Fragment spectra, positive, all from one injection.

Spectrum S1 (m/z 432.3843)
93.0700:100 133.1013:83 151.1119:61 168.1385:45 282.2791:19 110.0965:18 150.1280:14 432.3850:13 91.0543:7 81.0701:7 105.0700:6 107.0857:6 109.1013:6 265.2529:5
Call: Likely formula C28H49NO2 ([M+H]+, ion C28H50NO2+). RT 11.8 min.

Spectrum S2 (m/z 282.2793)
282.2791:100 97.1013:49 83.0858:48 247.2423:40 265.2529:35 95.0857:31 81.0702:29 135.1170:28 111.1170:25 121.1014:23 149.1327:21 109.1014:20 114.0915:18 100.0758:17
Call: Composition C18H36NO+; not identified further. RT 11.7 min.

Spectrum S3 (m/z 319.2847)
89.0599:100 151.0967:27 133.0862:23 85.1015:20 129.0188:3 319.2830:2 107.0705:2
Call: C18H38O4, [M+H]+: Triethylene Glycol Monododecyl Ether or an isomer (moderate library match). C(COCCCCCCCCCCCC)OCCOCCO Chain, branch and double-bond positions are not determined. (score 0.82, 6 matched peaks). RT 11.5 min.

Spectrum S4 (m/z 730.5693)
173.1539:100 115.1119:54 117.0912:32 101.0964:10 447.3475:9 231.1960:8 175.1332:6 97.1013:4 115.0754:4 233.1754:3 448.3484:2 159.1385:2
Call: Likely formula C37H76O12 ([M+NH4]+, ion C37H80NO12+). RT 11.1 min.
Candidates for C37H76O12 [M+NH4]+, with the chance of each: CCCCOCC(C)OCC(C)OCC(C)OCC(C)OCC(C)OCC(C)OCC(C)OCC(C)OCC(C)OCC(C)OCC(C)O 38%; CCCCOC(C)COC(C)COC(C)COC(C)COC(C)COC(C)COC(C)COC(C)COC(C)COC(C)COC(C)CO 13%; CCCCOCCCOCCCOCCCOCCCOCCCOCCCOCCCOCCCOCCCOCCCOCCCO 3%; other 46%

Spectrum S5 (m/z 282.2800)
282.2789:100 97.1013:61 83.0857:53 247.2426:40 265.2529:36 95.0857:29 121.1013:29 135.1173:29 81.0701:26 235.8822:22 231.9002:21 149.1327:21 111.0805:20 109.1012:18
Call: Losses: H3N (ammonia) to 265.2529. C18H35NO, [M+H]+: FA 18:1 amide or an isomer (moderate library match). The chain is known only by its carbons and double bonds. RT 13.1 min.

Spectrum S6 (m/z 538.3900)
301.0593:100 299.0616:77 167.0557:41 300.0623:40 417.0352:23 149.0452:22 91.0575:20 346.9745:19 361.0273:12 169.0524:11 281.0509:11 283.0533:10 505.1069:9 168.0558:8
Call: No annotation. RT 12.0 min.

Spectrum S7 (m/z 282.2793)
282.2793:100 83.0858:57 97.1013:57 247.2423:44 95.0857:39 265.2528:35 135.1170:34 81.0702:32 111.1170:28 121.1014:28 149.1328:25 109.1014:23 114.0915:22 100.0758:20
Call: Composition C18H36NO+; not identified further. RT 11.2 min.

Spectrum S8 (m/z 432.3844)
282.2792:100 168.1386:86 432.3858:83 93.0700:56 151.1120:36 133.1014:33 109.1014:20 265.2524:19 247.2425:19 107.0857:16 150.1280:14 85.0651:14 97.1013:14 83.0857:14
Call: Composition C28H50NO2+; not identified further. RT 11.3 min.

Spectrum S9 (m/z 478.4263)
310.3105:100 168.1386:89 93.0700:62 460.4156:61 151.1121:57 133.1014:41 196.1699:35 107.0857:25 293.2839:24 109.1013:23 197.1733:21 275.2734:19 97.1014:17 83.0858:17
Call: Fragments: 310.3105 C20H40NO+, 168.1386 C10H18NO+, 93.0700 C7H9+. Likely formula C30H55NO3 ([M+H]+, ion C30H56NO3+). RT 11.8 min.

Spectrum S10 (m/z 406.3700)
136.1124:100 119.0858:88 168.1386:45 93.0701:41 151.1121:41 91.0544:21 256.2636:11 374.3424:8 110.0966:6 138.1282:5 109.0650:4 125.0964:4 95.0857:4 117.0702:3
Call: Peaks explained: 168.1386 C10H18NO+, 136.1124 C9H14N+, 119.0858 C9H11+. Composition C26H48NO2+; not identified further. RT 12.1 min.

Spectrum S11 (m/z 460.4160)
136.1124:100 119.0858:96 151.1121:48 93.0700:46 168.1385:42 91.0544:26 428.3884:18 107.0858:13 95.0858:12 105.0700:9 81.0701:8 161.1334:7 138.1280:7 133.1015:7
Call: Main product ions: 168.1385 C10H18NO+, 151.1121 C10H15O+, 136.1124 C9H14N+, 119.0858 C9H11+, 93.0700 C7H9+, 91.0544 C7H7+. Composition C30H54NO2+; not identified further. RT 12.9 min.

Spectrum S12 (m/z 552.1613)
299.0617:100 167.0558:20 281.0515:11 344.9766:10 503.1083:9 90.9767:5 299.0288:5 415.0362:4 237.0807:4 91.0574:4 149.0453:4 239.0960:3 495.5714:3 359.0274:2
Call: Unknown. RT 13.1 min.

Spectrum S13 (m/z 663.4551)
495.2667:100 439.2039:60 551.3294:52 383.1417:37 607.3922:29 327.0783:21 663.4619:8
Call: Tris(2,4-di-tert-butylphenyl)phosphate, C42H63O4P, [M+H]+, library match (level 2). SMILES CC(C)(C)c1ccc(OP(=O)(Oc2ccc(C(C)(C)C)cc2C(C)(C)C)Oc2ccc(C(C)(C)C)cc2C(C)(C)C)c(C(C)(C)C)c1 A positional isomer or stereoisomer could give the same spectrum. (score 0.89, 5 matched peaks). RT 11.0 min.

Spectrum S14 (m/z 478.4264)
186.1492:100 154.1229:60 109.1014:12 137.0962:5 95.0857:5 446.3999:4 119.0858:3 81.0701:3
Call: Peaks explained: 446.3999 C29H52NO2+, 186.1492 C10H20NO2+, 154.1229 C9H16NO+, 137.0962 C9H13O+, 109.1014 C8H13+, 95.0857 C7H11+. Likely formula C30H55NO3 ([M+H]+, ion C30H56NO3+). RT 12.7 min.
Candidates for C30H55NO3 [M+H]+, with the chance of each: CCCCCCCCC=CCCCCCCCCCC(=O)NCC1(CC(=O)OC)CCCCC1 (in silico) 14%; other 86%

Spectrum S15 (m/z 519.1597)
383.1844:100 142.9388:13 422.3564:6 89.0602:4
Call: Unknown. RT 12.4 min.

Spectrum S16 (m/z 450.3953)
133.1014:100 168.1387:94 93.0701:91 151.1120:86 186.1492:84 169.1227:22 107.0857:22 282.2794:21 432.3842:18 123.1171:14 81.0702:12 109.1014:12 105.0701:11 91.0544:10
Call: Main product ions: 186.1492 C10H20NO2+, 169.1227 C10H17O2+, 168.1387 C10H18NO+, 151.1120 C10H15O+, 133.1014 C10H13+, 93.0701 C7H9+. Composition C28H52NO3+; not identified further. RT 11.6 min.

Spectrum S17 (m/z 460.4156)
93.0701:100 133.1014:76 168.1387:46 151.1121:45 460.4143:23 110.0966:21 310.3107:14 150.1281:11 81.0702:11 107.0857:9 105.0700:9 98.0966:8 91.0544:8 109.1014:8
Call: Main product ions: 310.3107 C20H40NO+, 168.1387 C10H18NO+, 151.1121 C10H15O+, 133.1014 C10H13+, 110.0966 C7H12N+, 93.0701 C7H9+. Composition C30H54NO2+; not identified further. RT 12.4 min.

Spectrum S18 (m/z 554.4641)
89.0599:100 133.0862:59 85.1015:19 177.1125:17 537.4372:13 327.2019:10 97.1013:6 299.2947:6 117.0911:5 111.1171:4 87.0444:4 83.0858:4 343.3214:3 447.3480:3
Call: Level 3: related to the [M+NH4]+ ion of Polidocanol, CCCCCCCCCCCCOCCOCCOCCOCCOCCOCCOCCOCCOCCO, with -CH2O2 (-46.0055 Da). 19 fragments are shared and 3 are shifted. That gives C29H60O8 ([M+NH4]+). Treat the relationship as a lead only. RT 11.6 min.

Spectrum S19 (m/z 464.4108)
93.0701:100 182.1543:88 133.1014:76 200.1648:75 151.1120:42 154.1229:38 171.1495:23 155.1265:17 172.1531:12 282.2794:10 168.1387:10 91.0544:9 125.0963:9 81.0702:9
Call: Fragment formulas: 182.1543 C11H20NO+, 133.1014 C10H13+, 93.0701 C7H9+. Likely formula C29H53NO3 ([M+H]+, ion C29H54NO3+). RT 11.7 min.

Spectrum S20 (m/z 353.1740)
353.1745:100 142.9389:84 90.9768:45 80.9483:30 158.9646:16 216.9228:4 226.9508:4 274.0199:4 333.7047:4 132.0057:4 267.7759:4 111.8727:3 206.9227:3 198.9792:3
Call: No annotation. RT 12.3 min.

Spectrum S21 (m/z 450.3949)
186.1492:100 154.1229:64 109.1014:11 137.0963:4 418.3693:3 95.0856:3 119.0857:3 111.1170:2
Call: Main product ions: 186.1492 C10H20NO2+, 154.1229 C9H16NO+, 109.1014 C8H13+. Likely formula C28H51NO3 ([M+H]+, ion C28H52NO3+). RT 12.0 min.
Candidates for C28H51NO3 [M+H]+, with the chance of each: CCCCCCCCC=CCCCCCCCC(=O)NCC1(CC(=O)OC)CCCCC1 (in silico) 15%; other 85%

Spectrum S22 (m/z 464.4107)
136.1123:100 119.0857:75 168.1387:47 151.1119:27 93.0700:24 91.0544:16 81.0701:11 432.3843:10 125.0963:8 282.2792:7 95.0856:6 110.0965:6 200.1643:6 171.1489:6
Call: Likely formula C29H53NO3 ([M+H]+, ion C29H54NO3+). RT 12.2 min.

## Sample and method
Source given for the study: environmental samples
Mass spectrometer: Q Exactive
Preparation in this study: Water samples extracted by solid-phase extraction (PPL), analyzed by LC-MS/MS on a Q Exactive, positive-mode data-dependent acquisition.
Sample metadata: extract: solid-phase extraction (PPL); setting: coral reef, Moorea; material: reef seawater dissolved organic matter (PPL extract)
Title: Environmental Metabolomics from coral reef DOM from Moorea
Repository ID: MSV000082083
